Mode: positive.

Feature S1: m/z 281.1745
s >30%: 71.0495 [C4H7O+], 127.1119 [C8H15O+], 155.1069 [C9H15O2+], 177.0912 [C11H13O2+], 245.1538 [C16H21O2+]
m 10-30%: 81.0701 [C6H9+], 95.0493 [C6H7O+], 131.0857 [C10H11+], 135.0806 [C9H11O+], 137.0963 [C9H13O+], 151.1119 [C10H15O+], 159.0806, 195.1018 [C11H15O3+], 263.1643 [C16H23O3+], 281.1735 [C16H25O4+ precursor]
w <10%: 69.0339 [C4H5O+], 95.0856 [C7H11+], 99.0805 [C6H11O+], 107.0492 [C7H7O+], 107.0857 [C8H11+], 109.0650 [C7H9O+], 123.0806 [C8H11O+], 128.1153, 133.1013 [C10H13+], 149.0963 [C10H13O+], 173.0963, 221.1538 [C14H21O2+], 246.1574
Annotation: Composition C16H25O4+; not identified further. tR 164 s.

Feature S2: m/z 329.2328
s >30%: 71.0495 [C4H7O+], 81.0701 [C6H9+], 93.0700 [C7H9+], 95.0856 [C7H11+], 97.0649 [C6H9O+], 107.0857 [C8H11+], 121.1013 [C9H13+], 123.0806 [C8H11O+], 125.0963 [C8H13O+], 127.1119 [C8H15O+], 141.0912 [C8H13O2+], 155.1068 [C9H15O2+], 189.1276, 209.1175, 275.2004 [C18H27O2+], 295.1897 [C17H27O4+]
m 10-30%: 67.0546 [C5H7+], 85.0650 [C5H9O+], 97.1012 [C7H13+], 99.0442 [C5H7O2+], 105.0700 [C8H9+], 109.1013 [C8H13+], 139.0755 [C8H11O2+], 149.0964 [C10H13O+], 151.0755 [C9H11O2+], 169.0863 [C9H13O3+], 211.1694 [C13H23O2+], 293.2105 [C18H29O3+]
Annotation: Ion C18H33O5+, likely [M+H]+ of C18H32O5; structure open. tR 160 s.

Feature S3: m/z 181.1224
s >30%: 79.0545 [C6H7+], 81.0701 [C6H9+], 85.0286 [C4H5O2+], 93.0700 [C7H9+], 95.0857 [C7H11+], 107.0857 [C8H11+], 121.1013 [C9H13+], 135.1170 [C10H15+], 145.1013 [C11H13+], 163.1120 [C11H15O+], 181.1225 [C11H17O2+ precursor]
m 10-30%: 55.0548 [C4H7+], 67.0546 [C5H7+], 69.0702 [C5H9+], 71.0496 [C4H7O+], 83.0858 [C6H11+], 95.0493 [C6H7O+], 97.0649 [C6H9O+], 99.0442 [C5H7O2+], 105.0700 [C8H9+], 107.0493 [C7H7O+], 117.0700 [C9H9+], 119.0857 [C9H11+], 121.0649 [C8H9O+], 123.0806 [C8H11O+], 125.0599 [C7H9O2+], 135.0806 [C9H11O+], 163.0756
Annotation: Composition C11H17O2+; not identified further. tR 159 s.

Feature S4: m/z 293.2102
s >30%: 71.0495 [C4H7O+], 81.0701 [C6H9+], 85.0650 [C5H9O+], 93.0700 [C7H9+], 95.0856 [C7H11+], 99.0442 [C5H7O2+], 99.0805 [C6H11O+], 105.0700 [C8H9+], 107.0856 [C8H11+], 109.1014 [C8H13+], 119.0857 [C9H11+], 123.0805 [C8H11O+], 125.0962 [C8H13O+], 127.1118 [C8H15O+], 133.1013 [C10H13+], 147.1170 [C11H15+], 149.0963 [C10H13O+], 151.1119 [C10H15O+], 155.1068 [C9H15O2+], 175.1484 [C13H19+], 189.1276 [C13H17O+], 193.1588 [C13H21O+], 211.1692 [C13H23O2+], 229.0750, 247.0856, 275.2007 [C18H27O2+], 293.2108 [C18H29O3+ precursor]
m 10-30%: 121.1013 [C9H13+]
Annotation: Composition C18H29O3+; not identified further. tR 163 s.

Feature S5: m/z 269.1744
s >30%: 67.0546 [C5H7+], 79.0545 [C6H7+], 81.0701 [C6H9+], 93.0700 [C7H9+], 95.0856 [C7H11+], 107.0856 [C8H11+], 149.1327 [C11H17+], 159.1171 [C12H15+], 269.1747 [C15H25O4+ precursor]
m 10-30%: 57.0340 [C3H5O+], 69.0703 [C5H9+], 83.0857 [C6H11+], 91.0543 [C7H7+], 95.0492 [C6H7O+], 97.0649 [C6H9O+], 99.0805 [C6H11O+], 105.0700 [C8H9+], 111.0806 [C7H11O+], 117.0700 [C9H9+], 121.1013 [C9H13+], 131.0857 [C10H11+], 133.1013 [C10H13+], 135.1170 [C10H15+], 177.1276 [C12H17O+], 195.1381 [C12H19O2+]
w <10%: 55.0548 [C4H7+], 83.0494 [C5H7O+], 85.0649 [C5H9O+]
Annotation: Composition C15H25O4+; not identified further. tR 166 s.

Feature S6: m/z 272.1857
s >30%: 55.0547 [C4H7+], 67.0546 [C5H7+], 69.0703 [C5H9+], 81.0701 [C6H9+], 83.0858 [C6H11+], 93.0700 [C7H9+], 95.0856 [C7H11+], 97.0649 [C6H9O+], 97.1014 [C7H13+], 99.0440 [C5H7O2+], 99.0804 [C6H11O+], 107.0857 [C8H11+], 109.0650 [C7H9O+], 109.1014 [C8H13+], 115.0392 [C5H7O3+], 119.0857 [C9H11+], 121.1014 [C9H13+], 123.0806 [C8H11O+], 123.1168 [C9H15+], 125.0963 [C8H13O+], 132.0656, 133.1013 [C10H13+], 135.1169 [C10H15+], 141.0912 [C8H13O2+], 209.1537 [C13H21O2+], 227.1274 [C12H19O4+], 237.1476, 255.1567
Annotation: Composition C14H26NO4+; not identified further. tR 159 s.

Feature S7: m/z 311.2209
s >30%: 71.0495 [C4H7O+], 99.0442 [C5H7O2+], 107.0856 [C8H11+], 109.1013 [C8H13+], 123.0806 [C8H11O+], 125.0962 [C8H13O+], 127.1118 [C8H15O+], 155.1068 [C9H15O2+], 175.1484 [C13H19+], 189.1277, 193.1589 [C13H21O+], 211.1694 [C13H23O2+], 275.2003 [C18H27O2+]
m 10-30%: 69.0339 [C4H5O+], 85.0649 [C5H9O+], 93.0700 [C7H9+], 95.0856 [C7H11+], 99.0805 [C6H11O+], 105.0700 [C8H9+], 119.0856 [C9H11+], 127.0755 [C7H11O2+], 133.1013 [C10H13+], 147.1171 [C11H15+], 149.0964 [C10H13O+], 151.1119 [C10H15O+], 165.1276 [C11H17O+], 169.1225 [C10H17O2+], 293.2106 [C18H29O3+]
Annotation: Composition C18H31O4+; not identified further. tR 163 s.

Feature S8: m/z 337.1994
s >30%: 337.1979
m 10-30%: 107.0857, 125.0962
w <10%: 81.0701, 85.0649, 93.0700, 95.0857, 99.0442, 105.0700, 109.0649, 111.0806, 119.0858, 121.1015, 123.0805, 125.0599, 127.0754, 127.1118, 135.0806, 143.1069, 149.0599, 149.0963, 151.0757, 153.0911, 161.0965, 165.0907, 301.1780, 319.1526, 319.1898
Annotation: No confident match or formula. tR 161 s.

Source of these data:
Species: Homo sapiens
Mass spectrometer: Q Exactive
Run details: method: C18 reverse phase, positive ESI, Q Exactive; time: day 2; extract: ethanol-water (9:1); material: arm skin swab
